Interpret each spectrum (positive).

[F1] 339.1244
small, <10%:
117.0328 [C8H5O+] 131.0489 [C9H7O+] 134.0353 137.0560 148.0478 151.0765 [C9H11O2+] 195.0777 219.0661 [C12H11O4+] 245.0813 [C14H13O4+]
large, >10%:
119.0500 [C8H7O+] 121.0666 145.0293 [C9H5O2+] 147.0442 [C9H7O2+] 149.0627 151.0390 [C8H7O3+] 177.0548 [C10H9O3+] 223.0758 [C15H11O2+] 255.1026 [C16H15O3+] 256.1040 337.1062 337.1979 339.1230 [C20H19O5+ precursor]
Annotation: C20H18O5, [M+H]+: Demethoxycurcumin or an isomer (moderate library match). COc1cc(C=CC(=O)CC(=O)C=Cc2ccc(O)cc2)ccc1O. RT 241 s.

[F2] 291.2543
small, <10%:
85.1013 [C6H13+] 107.0710 [C4H11O3+] 119.0804 152.1017 155.0617 165.1294 228.2095 250.8956 275.9330 289.2427
large, >10%:
86.1062 89.0611 133.0862 151.0965 [C6H15O4+] 248.2038 258.1591
Annotation: Likely formula C16H34O4 ([M+H]+, ion C16H35O4+). Likely class: Organooxygen compounds. Confidence 0.92. RT 252 s.
Candidates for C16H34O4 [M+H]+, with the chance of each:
2-[2-(2-decoxyethoxy)ethoxy]ethanol, CCCCCCCCCCOCCOCCOCCO 30%
2-[2-[2-(8-methylnonoxy)ethoxy]ethoxy]ethanol, CC(C)CCCCCCCOCCOCCOCCO 16%
2-[2-[2-(7-methylnonoxy)ethoxy]ethoxy]ethanol, CCC(C)CCCCCCOCCOCCOCCO 6%
2-[2-[2-(3-methylnonoxy)ethoxy]ethoxy]ethanol, CCCCCCC(C)CCOCCOCCOCCO 6%
other 42%

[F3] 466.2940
small, <10%:
95.0875 123.0245 123.0834 147.1155 155.0053 173.0196 177.0590 203.1819 213.1900 216.0741 227.2025 [C14H27O2+] 251.2393 [C17H31O+] 285.1826 [C12H30O5P+] 405.2581 407.2436 448.2834 463.2712 464.2686 464.7453
large, >10%:
294.2825 [C19H36NO+] 325.2747 [C20H37O3+] 326.2794
Annotation: lysophosphatidylethanolamine; LPE 17:1; C22H44NO7P; [M+H]+. Double-bond position and branching are not determined. RT 255 s.

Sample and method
Species: Homo sapiens
Instrument: maXis
Material: feces (swab extract)
Extract: 90% ethanol
Project: AMG 500 09202016
